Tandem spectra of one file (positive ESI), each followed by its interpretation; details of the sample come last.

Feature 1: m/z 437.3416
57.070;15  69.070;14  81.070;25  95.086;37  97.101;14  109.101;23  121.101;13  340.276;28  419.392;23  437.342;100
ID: Composition C30H45O2+; not identified further. Estimated probability 0.95. Elutes at 5.9 min.
Peak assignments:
- m/z 437.342 precursor
- m/z 340.276 C24H36O+•
- m/z 109.101 C8H13+
- m/z 97.101 C7H13+
- m/z 95.086 C7H11+
- m/z 81.070 C6H9+
- m/z 69.070 C5H9+
- m/z 57.070 C4H9+

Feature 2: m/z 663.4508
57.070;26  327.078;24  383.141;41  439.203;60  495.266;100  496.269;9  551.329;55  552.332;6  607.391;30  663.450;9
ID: Formula C42H63O4P, ion [M+H]+. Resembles Tris(2,4-di-tert-butylphenyl)phosphate (CC(C)(C)c1ccc(OP(=O)(Oc2ccc(C(C)(C)C)cc2C(C)(C)C)Oc2ccc(C(C)(C)C)cc2C(C)(C)C)c(C(C)(C)C)c1) but not peak for peak; possibly an isomer. Elutes at 5.9 min.
Peak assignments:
- m/z 663.450 precursor
- m/z 607.391 C38H56O4P+ loss of C4H8
- m/z 551.329 C34H48O4P+
- m/z 495.266 C30H40O4P+
- m/z 439.203 C26H32O4P+
- m/z 383.141 C22H24O4P+
- m/z 327.078 C18H16O4P+

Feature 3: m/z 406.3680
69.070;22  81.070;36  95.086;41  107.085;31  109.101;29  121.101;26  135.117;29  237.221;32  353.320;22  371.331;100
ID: C26H48NO2+; most likely C26H44O2 as [M+NH4]+. No structure assigned. Estimated probability 0.94. Elutes at 5.9 min.
Peak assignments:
- m/z 371.331 C26H43O+ loss of H2O + NH3
- m/z 353.320 C26H41+ loss of 2 H2O + NH3
- m/z 237.221 C16H29O+
- m/z 135.117 C10H15+
- m/z 109.101 C8H13+
- m/z 107.085 C8H11+
- m/z 95.086 C7H11+
- m/z 81.070 C6H9+
- m/z 69.070 C5H9+

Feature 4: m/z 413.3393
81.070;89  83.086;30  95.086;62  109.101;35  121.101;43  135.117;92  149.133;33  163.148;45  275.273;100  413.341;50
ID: Composition C28H45O2+; not identified further. Estimated probability 0.96. Elutes at 5.9 min.
Peak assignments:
- m/z 413.341 precursor
- m/z 275.273 C20H35+
- m/z 163.148 C12H19+
- m/z 149.133 C11H17+
- m/z 135.117 C10H15+
- m/z 109.101 C8H13+
- m/z 95.086 C7H11+
- m/z 83.086 C6H11+
- m/z 81.070 C6H9+

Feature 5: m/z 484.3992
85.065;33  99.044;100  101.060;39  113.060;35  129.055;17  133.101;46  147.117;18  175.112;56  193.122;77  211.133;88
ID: C28H54NO5+; most likely C28H50O5 as [M+NH4]+. No structure assigned. Estimated probability 0.96. Elutes at 6.0 min.
Peak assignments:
- m/z 211.133 C12H19O3+
- m/z 193.122 C12H17O2+
- m/z 175.112 C12H15O+
- m/z 147.117 C11H15+
- m/z 129.055 C6H9O3+
- m/z 113.060 C6H9O2+
- m/z 101.060 C5H9O2+
- m/z 99.044 C5H7O2+
- m/z 85.065 C5H9O+

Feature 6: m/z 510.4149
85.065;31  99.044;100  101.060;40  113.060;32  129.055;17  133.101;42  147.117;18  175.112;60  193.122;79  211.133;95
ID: C30H56NO5+; most likely C30H52O5 as [M+NH4]+. No structure assigned. Estimated probability 0.92. Elutes at 6.0 min.
Peak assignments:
- m/z 211.133 C12H19O3+
- m/z 193.122 C12H17O2+
- m/z 175.112 C12H15O+
- m/z 147.117 C11H15+
- m/z 129.055 C6H9O3+
- m/z 113.060 C6H9O2+
- m/z 101.060 C5H9O2+
- m/z 99.044 C5H7O2+
- m/z 85.065 C5H9O+

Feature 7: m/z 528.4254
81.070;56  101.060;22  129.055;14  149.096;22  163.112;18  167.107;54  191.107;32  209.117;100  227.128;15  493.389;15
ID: Composition C30H58NO6+; not identified further. Estimated probability 0.98. Elutes at 6.1 min.
Peak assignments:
- m/z 493.389 C30H53O5+ loss of H2O + NH3
- m/z 227.128 C12H19O4+
- m/z 209.117 C12H17O3+
- m/z 191.107 C12H15O2+
- m/z 167.107 C10H15O2+
- m/z 163.112 C11H15O+
- m/z 149.096 C10H13O+
- m/z 129.055 C6H9O3+
- m/z 101.060 C5H9O2+
- m/z 81.070 C6H9+

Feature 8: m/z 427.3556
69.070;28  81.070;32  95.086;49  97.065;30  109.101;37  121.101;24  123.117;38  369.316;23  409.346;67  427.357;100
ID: Composition C29H47O2+; not identified further. Estimated probability 1.00. Elutes at 6.1 min.
Peak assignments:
- m/z 427.357 precursor
- m/z 409.346 C29H45O+ loss of H2O
- m/z 369.316 C26H41O+ loss of C3H6O
- m/z 123.117 C9H15+
- m/z 109.101 C8H13+
- m/z 97.065 C6H9O+
- m/z 95.086 C7H11+
- m/z 81.070 C6H9+
- m/z 69.070 C5H9+

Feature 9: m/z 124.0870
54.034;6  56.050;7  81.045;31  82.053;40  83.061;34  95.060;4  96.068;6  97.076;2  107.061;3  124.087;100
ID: Composition C6H10N3+; not identified further. Estimated probability 1.00. Elutes at 6.1 min.
Peak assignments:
- m/z 124.087 precursor
- m/z 107.061 C6H7N2+ loss of NH3
- m/z 97.076 C5H9N2+ loss of HCN
- m/z 95.060 C5H7N2+ loss of CH3N
- m/z 83.061 C4H7N2+ loss of C2H3N
- m/z 81.045 C4H5N2+ loss of C2H5N
- m/z 56.050 C3H6N+ loss of C3H4N2
- m/z 54.034 C3H4N+ loss of C3H6N2

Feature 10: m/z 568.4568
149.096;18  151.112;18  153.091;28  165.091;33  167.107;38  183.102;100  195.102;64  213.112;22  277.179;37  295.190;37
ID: C33H62NO6+; most likely C33H58O6 as [M+NH4]+. No structure assigned. Estimated probability 0.97. Elutes at 6.2 min.
Peak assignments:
- m/z 295.190 C17H27O4+
- m/z 277.179 C17H25O3+
- m/z 213.112 C11H17O4+
- m/z 195.102 C11H15O3+
- m/z 183.102 C10H15O3+
- m/z 167.107 C10H15O2+
- m/z 165.091 C10H13O2+
- m/z 153.091 C9H13O2+
- m/z 151.112 C10H15O+
- m/z 149.096 C10H13O+

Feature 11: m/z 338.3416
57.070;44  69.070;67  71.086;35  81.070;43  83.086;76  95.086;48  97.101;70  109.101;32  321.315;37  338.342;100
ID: Composition C22H44NO+; not identified further. Likely class: Fatty Acyls. Estimated probability 1.00. Elutes at 6.2 min.
Peak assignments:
- m/z 338.342 precursor
- m/z 321.315 C22H41O+ loss of NH3
- m/z 109.101 C8H13+
- m/z 97.101 C7H13+
- m/z 95.086 C7H11+
- m/z 83.086 C6H11+
- m/z 81.070 C6H9+
- m/z 71.086 C5H11+
- m/z 69.070 C5H9+
- m/z 57.070 C4H9+

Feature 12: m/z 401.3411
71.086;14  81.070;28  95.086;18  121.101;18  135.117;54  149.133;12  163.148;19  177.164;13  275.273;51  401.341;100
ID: Composition C27H45O2+; not identified further. Estimated probability 1.00. Elutes at 6.2 min.
Peak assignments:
- m/z 401.341 precursor
- m/z 275.273 C20H35+
- m/z 177.164 C13H21+
- m/z 163.148 C12H19+
- m/z 149.133 C11H17+
- m/z 135.117 C10H15+
- m/z 95.086 C7H11+
- m/z 81.070 C6H9+
- m/z 71.086 C5H11+

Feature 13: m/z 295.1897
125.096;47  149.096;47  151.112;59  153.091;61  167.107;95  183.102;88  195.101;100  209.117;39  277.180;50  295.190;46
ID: Composition C17H27O4+; not identified further. Estimated probability 0.99. Elutes at 6.2 min.
Peak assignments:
- m/z 295.190 precursor
- m/z 277.180 C17H25O3+ loss of H2O
- m/z 209.117 C12H17O3+ loss of C5H10O
- m/z 195.101 C11H15O3+
- m/z 183.102 C10H15O3+
- m/z 167.107 C10H15O2+
- m/z 153.091 C9H13O2+
- m/z 151.112 C10H15O+
- m/z 149.096 C10H13O+

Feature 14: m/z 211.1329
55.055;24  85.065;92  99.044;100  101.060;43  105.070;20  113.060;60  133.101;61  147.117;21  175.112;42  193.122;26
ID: Composition C12H19O3+; not identified further. Estimated probability 1.00. Elutes at 6.3 min.
Peak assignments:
- m/z 193.122 C12H17O2+ loss of H2O
- m/z 175.112 C12H15O+ loss of 2 H2O
- m/z 147.117 C11H15+ loss of CH2O2 + H2O
- m/z 113.060 C6H9O2+ loss of C6H10O
- m/z 105.070 C8H9+
- m/z 101.060 C5H9O2+
- m/z 99.044 C5H7O2+
- m/z 85.065 C5H9O+
- m/z 55.055 C4H7+

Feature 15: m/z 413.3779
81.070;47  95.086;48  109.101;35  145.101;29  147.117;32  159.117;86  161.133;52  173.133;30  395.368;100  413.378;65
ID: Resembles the [M+H-H2O]+ spectrum of 7alpha-Hydroxycholesterol (CC(C)CCCC(C)C1CCC2C3C(O)C=C4CC(O)CCC4(C)C3CCC12C, m/z 385.3465); the precursor differs by +C2H4. (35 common, 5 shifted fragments) That gives C29H49O+. Elutes at 6.3 min.
Peak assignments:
- m/z 413.378 precursor
- m/z 395.368 C29H47+ loss of H2O
- m/z 173.133 C13H17+
- m/z 161.133 C12H17+
- m/z 159.117 C12H15+
- m/z 147.117 C11H15+
- m/z 145.101 C11H13+
- m/z 109.101 C8H13+
- m/z 95.086 C7H11+
- m/z 81.070 C6H9+

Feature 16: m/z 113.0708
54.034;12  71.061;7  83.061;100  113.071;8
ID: Composition C5H9N2O+; not identified further. Estimated probability 1.00. Elutes at 6.3 min.
Candidates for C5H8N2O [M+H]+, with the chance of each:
- 2H-pyrimidin-1-ylmethanol, OCN1C=CC=NC1 0.24
- N#CCCN1COC1 (in silico) 0.03
- not listed 0.73
Peak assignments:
- m/z 113.071 precursor
- m/z 83.061 C4H7N2+ loss of CH2O
- m/z 71.061 C3H7N2+ loss of C2H2O
- m/z 54.034 C3H4N+ loss of C2H5NO

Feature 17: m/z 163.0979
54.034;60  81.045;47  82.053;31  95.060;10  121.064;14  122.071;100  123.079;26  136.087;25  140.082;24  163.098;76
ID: Composition C8H11N4+; not identified further. Estimated probability 1.00. Elutes at 6.3 min.
Peak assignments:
- m/z 163.098 precursor
- m/z 136.087 C7H10N3+ loss of HCN
- m/z 122.071 C6H8N3+ loss of C2H3N
- m/z 121.064 C6H7N3+•
- m/z 95.060 C5H7N2+ loss of C3H4N2
- m/z 81.045 C4H5N2+ loss of C4H6N2
- m/z 54.034 C3H4N+

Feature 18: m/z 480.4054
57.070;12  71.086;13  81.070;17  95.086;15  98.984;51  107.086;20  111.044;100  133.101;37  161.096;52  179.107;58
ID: C29H54NO4+; most likely C29H50O4 as [M+NH4]+. No structure assigned. Estimated probability 0.95. Elutes at 6.4 min.
Peak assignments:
- m/z 179.107 C11H15O2+
- m/z 161.096 C11H13O+
- m/z 111.044 C6H7O2+
- m/z 107.086 C8H11+
- m/z 95.086 C7H11+
- m/z 81.070 C6H9+
- m/z 71.086 C5H11+
- m/z 57.070 C4H9+

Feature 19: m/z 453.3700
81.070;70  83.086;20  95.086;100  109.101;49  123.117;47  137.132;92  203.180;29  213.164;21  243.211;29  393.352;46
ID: Composition C31H49O2+; not identified further. Estimated probability 1.00. Elutes at 6.4 min.
Peak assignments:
- m/z 393.352 C29H45+ loss of C2H4O2
- m/z 243.211 C18H27+
- m/z 213.164 C16H21+
- m/z 203.180 C15H23+
- m/z 137.132 C10H17+
- m/z 123.117 C9H15+
- m/z 109.101 C8H13+
- m/z 95.086 C7H11+
- m/z 83.086 C6H11+
- m/z 81.070 C6H9+

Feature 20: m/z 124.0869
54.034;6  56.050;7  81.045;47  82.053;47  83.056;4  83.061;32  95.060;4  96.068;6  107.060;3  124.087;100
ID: Composition C6H10N3+; not identified further. Estimated probability 1.00. Elutes at 6.5 min.
Peak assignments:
- m/z 124.087 precursor
- m/z 107.060 C6H7N2+ loss of NH3
- m/z 95.060 C5H7N2+ loss of CH3N
- m/z 83.061 C4H7N2+ loss of C2H3N
- m/z 81.045 C4H5N2+ loss of C2H5N
- m/z 56.050 C3H6N+ loss of C3H4N2
- m/z 54.034 C3H4N+ loss of C3H6N2

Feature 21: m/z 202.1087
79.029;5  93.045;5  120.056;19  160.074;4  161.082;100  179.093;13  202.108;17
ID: Composition C10H12N5+; not identified further. Estimated probability 1.00. Elutes at 6.6 min.
Peak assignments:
- m/z 202.108 precursor
- m/z 161.082 C8H9N4+ loss of C2H3N
- m/z 120.056 C6H6N3+ loss of C4H6N2
- m/z 93.045 C5H5N2+
- m/z 79.029 C4H3N2+

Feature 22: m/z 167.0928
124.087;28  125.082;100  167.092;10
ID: C7H11N4O+; most likely C7H10N4O as [M+H]+. No structure assigned. Likely class: Organonitrogen compounds. Estimated probability 0.94. Elutes at 6.6 min.
Candidates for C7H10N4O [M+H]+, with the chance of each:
- CC(=O)Nc1nc(C)nc(C)n1 (in silico) 0.06
- CC(=O)Nc1nnc(C)c(C)n1 (in silico) 0.05
- N-[6-(methylamino)pyrimidin-4-yl]acetamide, CNc1cc(NC(C)=O)ncn1 0.04
- not listed 0.85
Peak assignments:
- m/z 167.092 precursor
- m/z 125.082 C5H9N4+ loss of C2H2O
- m/z 124.087 C6H10N3+ loss of HNCO

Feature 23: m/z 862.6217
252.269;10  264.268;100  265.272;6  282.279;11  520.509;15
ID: Lipid Hex2Cer 18:1;O2/16:0 (C46H87NO13, [M+H]+), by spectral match. Elutes at 6.7 min.
Peak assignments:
- m/z 520.509 C34H66NO2+
- m/z 282.279 C18H36NO+
- m/z 264.268 C18H34N+
- m/z 252.269 C17H34N+

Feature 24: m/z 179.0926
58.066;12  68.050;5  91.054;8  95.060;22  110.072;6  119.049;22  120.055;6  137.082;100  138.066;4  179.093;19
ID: Composition C8H11N4O+; not identified further. Estimated probability 0.99. Elutes at 6.7 min.
Peak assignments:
- m/z 179.093 precursor
- m/z 138.066 C6H8N3O+ loss of C2H3N
- m/z 137.082 C6H9N4+ loss of C2H2O
- m/z 110.072 C5H8N3+ loss of C3H3NO
- m/z 95.060 C5H7N2+ loss of C3H4N2O
- m/z 68.050 C4H6N+
- m/z 58.066 C3H8N+

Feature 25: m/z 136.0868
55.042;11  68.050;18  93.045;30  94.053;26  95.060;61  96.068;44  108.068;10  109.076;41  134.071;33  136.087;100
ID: Composition C7H10N3+; not identified further. Estimated probability 1.00. Elutes at 6.7 min.
Peak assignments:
- m/z 136.087 precursor
- m/z 109.076 C6H9N2+ loss of HCN
- m/z 108.068 C6H8N2+•
- m/z 95.060 C5H7N2+ loss of C2H3N
- m/z 94.053 C5H6N2+•
- m/z 93.045 C5H5N2+ loss of C2H5N
- m/z 68.050 C4H6N+ loss of C3H4N2

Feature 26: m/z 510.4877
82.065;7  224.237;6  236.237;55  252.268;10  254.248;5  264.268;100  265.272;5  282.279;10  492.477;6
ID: Lipid: Cer 32:1;O2 (C32H63NO3, [M+H]+). Elutes at 7.0 min.
Peak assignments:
- m/z 492.477 C32H62NO2+ loss of H2O
- m/z 282.279 C18H36NO+
- m/z 264.268 C18H34N+
- m/z 254.248 C16H32NO+
- m/z 252.268 C17H34N+
- m/z 236.237 C16H30N+
- m/z 224.237 C15H30N+
- m/z 82.065 C5H8N+

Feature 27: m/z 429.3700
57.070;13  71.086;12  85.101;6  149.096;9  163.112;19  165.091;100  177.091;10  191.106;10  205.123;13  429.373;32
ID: Composition C29H49O2+; not identified further. Likely class: Prenol lipids. Estimated probability 0.99. Elutes at 7.1 min.
Candidates, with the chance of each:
- Cc1c(C)c2c(c(C)c1O)C=CC(C)(CCCC(C)CCCC(C)CCCC(C)C)O2 as [M+H]+ 0.12
- Tocopherylquinone, CC1=C(C)C(=O)C(CCC(C)(O)CCCC(C)CCCC(C)CCCC(C)C)=C(C)C1=O as [M+H-H2O]+ 0.09
- Cc1c(C)c2c(c(C)c1O)CCC(C)(CCCC(C)CCCC(C)CCCC(C)(C)O)O2 as [M+H-H2O]+ 0.04
- 13-hydroxy-alpha-tocopherol, Cc1c(C)c2c(c(C)c1O)CCC(C)(CCCC(C)CCCC(C)CCCC(C)CO)O2 as [M+H-H2O]+ 0.03
- not listed 0.72
Peak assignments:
- m/z 429.373 precursor
- m/z 205.123 C13H17O2+
- m/z 191.106 C12H15O2+
- m/z 177.091 C11H13O2+
- m/z 165.091 C10H13O2+
- m/z 163.112 C11H15O+
- m/z 149.096 C10H13O+
- m/z 85.101 C6H13+
- m/z 71.086 C5H11+
- m/z 57.070 C4H9+

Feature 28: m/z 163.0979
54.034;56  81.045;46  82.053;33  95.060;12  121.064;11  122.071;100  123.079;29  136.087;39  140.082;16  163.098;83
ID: Composition C8H11N4+; not identified further. Estimated probability 1.00. Elutes at 7.1 min.
Peak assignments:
- m/z 163.098 precursor
- m/z 136.087 C7H10N3+ loss of HCN
- m/z 122.071 C6H8N3+ loss of C2H3N
- m/z 121.064 C6H7N3+•
- m/z 95.060 C5H7N2+ loss of C3H4N2
- m/z 81.045 C4H5N2+ loss of C4H6N2
- m/z 54.034 C3H4N+

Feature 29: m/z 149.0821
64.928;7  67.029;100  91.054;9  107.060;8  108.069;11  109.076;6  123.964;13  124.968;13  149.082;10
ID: Composition C7H9N4+; not identified further. Estimated probability 1.00. Elutes at 7.1 min.
Candidates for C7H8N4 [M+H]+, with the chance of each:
- (2,6-dimethylpyrimidin-4-yl)cyanamide, Cc1cc(NC#N)nc(C)n1 0.44
- (4,6-Dimethylpyrimidin-2-yl)cyanamide, Cc1cc(C)nc(NC#N)n1 0.12
- 5,7-dimethyl-[1,2,4]triazolo[1,5-a]pyrimidine, Cc1cc(C)n2ncnc2n1 0.09
- not listed 0.35
Peak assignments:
- m/z 149.082 precursor
- m/z 109.076 C6H9N2+ loss of CN2
- m/z 108.069 C6H8N2+•
- m/z 107.060 C6H7N2+ loss of CH2N2
- m/z 67.029 C3H3N2+ loss of C4H6N2

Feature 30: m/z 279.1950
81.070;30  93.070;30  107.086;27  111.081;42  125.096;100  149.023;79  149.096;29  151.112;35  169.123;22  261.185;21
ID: Composition C17H27O3+; not identified further. Estimated probability 1.00. Elutes at 7.1 min.
Peak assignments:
- m/z 261.185 C17H25O2+ loss of H2O
- m/z 169.123 C10H17O2+
- m/z 151.112 C10H15O+
- m/z 149.096 C10H13O+
- m/z 111.081 C7H11O+
- m/z 107.086 C8H11+
- m/z 93.070 C7H9+
- m/z 81.070 C6H9+

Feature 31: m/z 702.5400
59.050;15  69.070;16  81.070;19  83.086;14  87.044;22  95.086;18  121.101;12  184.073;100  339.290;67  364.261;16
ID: Best ion formula, uncertain: C39H77NO7P+. Estimated probability 0.50. Elutes at 7.2 min.
Peak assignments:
- m/z 339.290 C21H39O3+
- m/z 184.073 C5H15NO4P+
- m/z 95.086 C7H11+
- m/z 87.044 C4H7O2+
- m/z 83.086 C6H11+
- m/z 81.070 C6H9+
- m/z 69.070 C5H9+
- m/z 59.050 C3H7O+

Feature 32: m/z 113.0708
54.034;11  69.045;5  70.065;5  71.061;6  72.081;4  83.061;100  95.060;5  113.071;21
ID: Composition C5H9N2O+; not identified further. Estimated probability 1.00. Elutes at 7.5 min.
Candidates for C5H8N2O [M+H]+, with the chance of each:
- 2H-pyrimidin-1-ylmethanol, OCN1C=CC=NC1 0.24
- N#CCCN1COC1 (in silico) 0.03
- not listed 0.73
Peak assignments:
- m/z 113.071 precursor
- m/z 95.060 C5H7N2+ loss of H2O
- m/z 83.061 C4H7N2+ loss of CH2O
- m/z 71.061 C3H7N2+ loss of C2H2O
- m/z 70.065 C4H8N+ loss of HNCO
- m/z 69.045 C3H5N2+ loss of C2H4O
- m/z 54.034 C3H4N+ loss of C2H5NO

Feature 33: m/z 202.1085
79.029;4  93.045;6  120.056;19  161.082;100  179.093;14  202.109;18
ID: Composition C10H12N5+; not identified further. Estimated probability 1.00. Elutes at 7.6 min.
Peak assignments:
- m/z 202.109 precursor
- m/z 161.082 C8H9N4+ loss of C2H3N
- m/z 120.056 C6H6N3+ loss of C4H6N2
- m/z 93.045 C5H5N2+
- m/z 79.029 C4H3N2+

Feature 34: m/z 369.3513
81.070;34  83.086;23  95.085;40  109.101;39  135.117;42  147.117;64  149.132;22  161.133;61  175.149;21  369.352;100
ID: Composition C27H45+; not identified further. Likely class: Steroids and steroid derivatives. Estimated probability 1.00. Elutes at 7.6 min.
Peak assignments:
- m/z 369.352 precursor
- m/z 175.149 C13H19+
- m/z 161.133 C12H17+
- m/z 149.132 C11H17+
- m/z 147.117 C11H15+
- m/z 135.117 C10H15+
- m/z 109.101 C8H13+
- m/z 95.085 C7H11+
- m/z 83.086 C6H11+
- m/z 81.070 C6H9+

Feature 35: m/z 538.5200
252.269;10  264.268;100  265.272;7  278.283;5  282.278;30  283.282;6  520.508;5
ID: Lipid: Cer 18:1;O2/16:0 (C34H67NO3, [M+H]+). Elutes at 7.6 min.
Peak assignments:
- m/z 520.508 C34H66NO2+ loss of H2O
- m/z 282.278 C18H36NO+
- m/z 278.283 C19H36N+
- m/z 264.268 C18H34N+
- m/z 252.269 C17H34N+

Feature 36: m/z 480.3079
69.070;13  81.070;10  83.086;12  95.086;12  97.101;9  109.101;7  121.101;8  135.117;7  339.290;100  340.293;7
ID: Fragments are those of a lysophosphatidylethanolamine. Mass fits LPE 18:1, C23H46NO7P, as [M+H]+. Elutes at 7.7 min.
Peak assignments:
- m/z 339.290 C21H39O3+
- m/z 135.117 C10H15+
- m/z 109.101 C8H13+
- m/z 97.101 C7H13+
- m/z 95.086 C7H11+
- m/z 83.086 C6H11+
- m/z 81.070 C6H9+
- m/z 69.070 C5H9+

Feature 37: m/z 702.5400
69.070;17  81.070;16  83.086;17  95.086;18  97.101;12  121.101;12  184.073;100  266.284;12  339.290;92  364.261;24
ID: Composition C39H77NO7P+; not identified further. Likely class: Glycerophospholipids. Estimated probability 1.00. Elutes at 7.8 min.
Peak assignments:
- m/z 339.290 C21H39O3+
- m/z 266.284 C18H36N+
- m/z 184.073 C5H15NO4P+
- m/z 97.101 C7H13+
- m/z 95.086 C7H11+
- m/z 83.086 C6H11+
- m/z 81.070 C6H9+
- m/z 69.070 C5H9+

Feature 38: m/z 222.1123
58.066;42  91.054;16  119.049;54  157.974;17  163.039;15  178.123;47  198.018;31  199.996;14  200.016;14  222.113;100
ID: Composition C12H16NO3+; not identified further. Estimated probability 1.00. Elutes at 8.2 min.
Candidates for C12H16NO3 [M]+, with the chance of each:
- C[N+](C)(C)CC(=O)c1ccc(C(=O)O)cc1 (in silico) 0.10
- C[N+](C)(C)C(C(=O)O)C(=O)c1ccccc1 (in silico) 0.10
- not listed 0.80
Peak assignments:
- m/z 222.113 precursor
- m/z 178.123 C11H16NO+ loss of CO2
- m/z 163.039 C9H7O3+ loss of C3H9N
- m/z 119.049 C8H7O+
- m/z 91.054 C7H7+
- m/z 58.066 C3H8N+

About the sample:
Organism: Homo sapiens
Instrument: Q Exactive
This injection: clinical group: healthy; extract: ethanol-water (9:1); method: C18 positive ESI, Q Exactive; material: nasal cavity
Project: Amerindians UrbanizationGradient
